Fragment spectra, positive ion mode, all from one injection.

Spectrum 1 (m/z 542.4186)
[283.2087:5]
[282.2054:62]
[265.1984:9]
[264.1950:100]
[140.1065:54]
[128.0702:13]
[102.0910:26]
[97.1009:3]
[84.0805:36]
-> Best ion formula, uncertain: C34H56NO4+. This ion alone may not settle the call. Eluted at 9.3 min.
Fragment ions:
282.2054 C16H28NO3+
264.1950 C16H26NO2+
140.1065 C8H14NO+
128.0702 C6H10NO2+
102.0910 C5H12NO+
84.0805 C5H10N+

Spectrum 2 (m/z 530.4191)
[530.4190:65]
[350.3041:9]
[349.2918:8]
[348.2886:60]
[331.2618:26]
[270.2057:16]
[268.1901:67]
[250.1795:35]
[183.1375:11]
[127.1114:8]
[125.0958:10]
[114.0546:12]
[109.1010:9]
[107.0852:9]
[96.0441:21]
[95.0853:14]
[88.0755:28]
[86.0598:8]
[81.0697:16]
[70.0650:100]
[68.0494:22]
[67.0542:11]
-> Ion formula C33H56NO4+; adduct and structure open. Eluted at 9.4 min.
Fragment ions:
530.4190 precursor
350.3041 C22H40NO2+
348.2886 C22H38NO2+
331.2618 C22H35O2+
270.2057 C15H28NO3+
268.1901 C15H26NO3+
250.1795 C15H24NO2+
183.1375 C11H19O2+
127.1114 C8H15O+
125.0958 C8H13O+
114.0546 C5H8NO2+
109.1010 C8H13+
107.0852 C8H11+
96.0441 C5H6NO+
95.0853 C7H11+
88.0755 C4H10NO+
86.0598 C4H8NO+
81.0697 C6H9+
70.0650 C4H8N+
68.0494 C4H6N+
67.0542 C5H7+

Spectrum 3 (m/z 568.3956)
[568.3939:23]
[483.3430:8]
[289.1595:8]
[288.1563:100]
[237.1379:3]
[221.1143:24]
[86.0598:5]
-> Ion formula C33H55NNaO5+; adduct and structure open. This ion alone may not settle the call. Eluted at 9.3 min.
Fragment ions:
568.3939 precursor
483.3430 C29H48NaO4+ (loss of C4H7NO)
288.1563 C15H23NNaO3+
221.1143 C11H18NaO3+
86.0598 C4H8NO+

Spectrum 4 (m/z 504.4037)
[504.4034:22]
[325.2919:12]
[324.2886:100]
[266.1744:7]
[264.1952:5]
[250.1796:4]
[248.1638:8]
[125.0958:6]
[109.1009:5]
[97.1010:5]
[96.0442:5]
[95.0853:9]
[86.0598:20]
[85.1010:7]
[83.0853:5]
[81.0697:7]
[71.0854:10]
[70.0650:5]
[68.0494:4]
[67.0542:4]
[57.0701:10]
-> Ion formula C31H54NO4+; adduct and structure open. This ion alone may not settle the call. Eluted at 9.4 min.
Fragment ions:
504.4034 precursor
324.2886 C20H38NO2+
266.1744 C15H24NO3+
264.1952 C16H26NO2+
250.1796 C15H24NO2+
248.1638 C15H22NO2+
125.0958 C8H13O+
109.1009 C8H13+
97.1010 C7H13+
96.0442 C5H6NO+
95.0853 C7H11+
86.0598 C4H8NO+
85.1010 C6H13+
83.0853 C6H11+
81.0697 C6H9+
71.0854 C5H11+
70.0650 C4H8N+
57.0701 C4H9+

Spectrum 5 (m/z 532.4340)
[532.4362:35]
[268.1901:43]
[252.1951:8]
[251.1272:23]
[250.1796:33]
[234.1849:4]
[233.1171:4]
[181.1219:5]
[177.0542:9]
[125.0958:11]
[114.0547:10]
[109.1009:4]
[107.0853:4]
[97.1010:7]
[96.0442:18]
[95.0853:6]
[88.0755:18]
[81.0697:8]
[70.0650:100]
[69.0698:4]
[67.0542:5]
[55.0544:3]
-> Ion formula C33H58NO4+; adduct and structure open. Eluted at 9.2 min.
Fragment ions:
532.4362 precursor
268.1901 C15H26NO3+
252.1951 C15H26NO2+
251.1272 C14H19O4+
250.1796 C15H24NO2+
234.1849 C15H24NO+
181.1219 C11H17O2+
177.0542 C10H9O3+
125.0958 C8H13O+
114.0547 C5H8NO2+
97.1010 C7H13+
96.0442 C5H6NO+
95.0853 C7H11+
88.0755 C4H10NO+
81.0697 C6H9+
70.0650 C4H8N+
67.0542 C5H7+

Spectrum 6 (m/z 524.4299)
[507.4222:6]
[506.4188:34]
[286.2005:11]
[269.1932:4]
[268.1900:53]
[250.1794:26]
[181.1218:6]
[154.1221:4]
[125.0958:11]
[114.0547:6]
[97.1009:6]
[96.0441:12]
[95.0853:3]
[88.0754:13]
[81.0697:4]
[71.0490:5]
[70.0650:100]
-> Ion C31H58NO5+, likely [M+H]+ of C31H57NO5; structure open. Eluted at 9.1 min.
Fragment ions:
506.4188 C31H56NO4+ (loss of H2O)
286.2005 C15H28NO4+
268.1900 C15H26NO3+
250.1794 C15H24NO2+
181.1218 C11H17O2+
125.0958 C8H13O+
114.0547 C5H8NO2+
97.1009 C7H13+
96.0441 C5H6NO+
88.0754 C4H10NO+
71.0490 C4H7O+
70.0650 C4H8N+

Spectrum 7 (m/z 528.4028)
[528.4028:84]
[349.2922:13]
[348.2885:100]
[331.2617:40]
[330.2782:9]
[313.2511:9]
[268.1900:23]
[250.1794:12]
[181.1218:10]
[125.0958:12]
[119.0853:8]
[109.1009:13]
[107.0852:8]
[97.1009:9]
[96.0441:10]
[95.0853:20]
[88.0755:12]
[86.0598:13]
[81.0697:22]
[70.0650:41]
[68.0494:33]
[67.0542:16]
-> Ion formula C33H54NO4+; adduct and structure open. Eluted at 9.2 min.
Fragment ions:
528.4028 precursor
348.2885 C22H38NO2+
331.2617 C22H35O2+
330.2782 C22H36NO+
313.2511 C22H33O+
268.1900 C15H26NO3+
250.1794 C15H24NO2+
181.1218 C11H17O2+
125.0958 C8H13O+
119.0853 C9H11+
109.1009 C8H13+
107.0852 C8H11+
97.1009 C7H13+
96.0441 C5H6NO+
95.0853 C7H11+
88.0755 C4H10NO+
86.0598 C4H8NO+
81.0697 C6H9+
70.0650 C4H8N+
68.0494 C4H6N+
67.0542 C5H7+

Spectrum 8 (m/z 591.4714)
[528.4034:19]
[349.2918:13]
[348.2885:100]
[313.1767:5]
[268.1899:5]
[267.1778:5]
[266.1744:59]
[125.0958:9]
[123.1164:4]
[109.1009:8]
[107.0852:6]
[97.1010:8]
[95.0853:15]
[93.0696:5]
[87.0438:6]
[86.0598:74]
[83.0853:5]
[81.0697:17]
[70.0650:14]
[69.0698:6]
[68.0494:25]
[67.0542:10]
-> Ion formula C35H63N2O5+; adduct and structure open. This ion alone may not settle the call. Eluted at 9.1 min.
Fragment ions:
528.4034 C33H54NO4+ (loss of C2H9NO)
348.2885 C22H38NO2+
268.1899 C15H26NO3+
266.1744 C15H24NO3+
125.0958 C8H13O+
123.1164 C9H15+
109.1009 C8H13+
107.0852 C8H11+
97.1010 C7H13+
95.0853 C7H11+
93.0696 C7H9+
87.0438 C4H7O2+
86.0598 C4H8NO+
83.0853 C6H11+
81.0697 C6H9+
70.0650 C4H8N+
69.0698 C5H9+
68.0494 C4H6N+
67.0542 C5H7+

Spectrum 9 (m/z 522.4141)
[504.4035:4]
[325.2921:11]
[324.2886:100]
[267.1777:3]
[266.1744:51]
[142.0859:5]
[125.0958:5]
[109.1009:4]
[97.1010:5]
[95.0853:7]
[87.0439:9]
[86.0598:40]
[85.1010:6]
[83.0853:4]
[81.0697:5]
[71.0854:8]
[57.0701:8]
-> Ion formula C31H56NO5+; adduct and structure open. Eluted at 9.4 min.
Fragment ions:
504.4035 C31H54NO4+ (loss of H2O)
324.2886 C20H38NO2+
266.1744 C15H24NO3+
142.0859 C7H12NO2+
125.0958 C8H13O+
97.1010 C7H13+
95.0853 C7H11+
87.0439 C4H7O2+
86.0598 C4H8NO+
85.1010 C6H13+
83.0853 C6H11+
81.0697 C6H9+
71.0854 C5H11+
57.0701 C4H9+

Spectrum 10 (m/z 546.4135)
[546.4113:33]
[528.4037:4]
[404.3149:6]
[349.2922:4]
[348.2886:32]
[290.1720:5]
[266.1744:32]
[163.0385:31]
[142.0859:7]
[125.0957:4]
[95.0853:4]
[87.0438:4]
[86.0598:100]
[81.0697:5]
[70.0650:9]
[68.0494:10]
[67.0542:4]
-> Ion formula C33H56NO5+; adduct and structure open. Eluted at 9.3 min.
Fragment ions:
546.4113 precursor
404.3149 C25H42NO3+
348.2886 C22H38NO2+
266.1744 C15H24NO3+
163.0385 C9H7O3+
142.0859 C7H12NO2+
95.0853 C7H11+
86.0598 C4H8NO+
81.0697 C6H9+
70.0650 C4H8N+
68.0494 C4H6N+

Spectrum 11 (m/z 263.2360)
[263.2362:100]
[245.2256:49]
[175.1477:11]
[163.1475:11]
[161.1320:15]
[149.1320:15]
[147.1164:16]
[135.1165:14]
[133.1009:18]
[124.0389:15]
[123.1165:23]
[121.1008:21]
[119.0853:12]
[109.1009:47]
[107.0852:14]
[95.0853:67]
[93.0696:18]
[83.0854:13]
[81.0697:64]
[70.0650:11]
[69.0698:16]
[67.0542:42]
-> Putatively 2,4,6-Tri-tert-butylphenol (C18H30O, [M+H]+): CC(C)(C)c1cc(C(C)(C)C)c(O)c(C(C)(C)C)c1. Belongs to Benzenoids > Benzene and substituted derivatives. Eluted at 9.2 min.
Fragment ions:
263.2362 precursor
245.2256 C18H29+ (loss of H2O)
175.1477 C13H19+ (loss of C5H12O)
163.1475 C12H19+
161.1320 C12H17+
149.1320 C11H17+
147.1164 C11H15+
135.1165 C10H15+
133.1009 C10H13+
123.1165 C9H15+
121.1008 C9H13+
119.0853 C9H11+
109.1009 C8H13+
107.0852 C8H11+
95.0853 C7H11+
93.0696 C7H9+
83.0854 C6H11+
81.0697 C6H9+
69.0698 C5H9+
67.0542 C5H7+

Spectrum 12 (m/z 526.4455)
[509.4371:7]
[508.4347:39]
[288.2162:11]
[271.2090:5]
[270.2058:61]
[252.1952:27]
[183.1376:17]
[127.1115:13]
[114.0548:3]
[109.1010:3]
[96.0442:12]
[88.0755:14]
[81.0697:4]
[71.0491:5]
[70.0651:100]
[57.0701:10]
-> Ion C31H60NO5+, likely [M+H]+ of C31H59NO5; structure open. Class: Fatty Acyls. Eluted at 9.4 min.
Fragment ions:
508.4347 C31H58NO4+ (loss of H2O)
288.2162 C15H30NO4+
270.2058 C15H28NO3+
252.1952 C15H26NO2+
183.1376 C11H19O2+
127.1115 C8H15O+
96.0442 C5H6NO+
88.0755 C4H10NO+
71.0491 C4H7O+
70.0651 C4H8N+
57.0701 C4H9+

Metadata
Source given for the study: Alternaria
Mass spectrometer: Q Exactive
Study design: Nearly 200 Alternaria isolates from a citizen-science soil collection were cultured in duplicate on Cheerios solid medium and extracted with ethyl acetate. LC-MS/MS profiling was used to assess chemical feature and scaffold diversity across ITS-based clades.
Preparation in this study: 3 weeks solid Cheerios culture, ethyl acetate extraction, resuspended in 9:1 methanol-water with sulfadimethoxine; Vanquish C18 (Kinetex) reverse phase, Q Exactive Plus, positive ESI.
Method: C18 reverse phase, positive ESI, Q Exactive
Material: fungal culture extract
Time: 3 weeks
Extract: ethyl acetate
Study: Chemical and Genetic Fungal Diversity
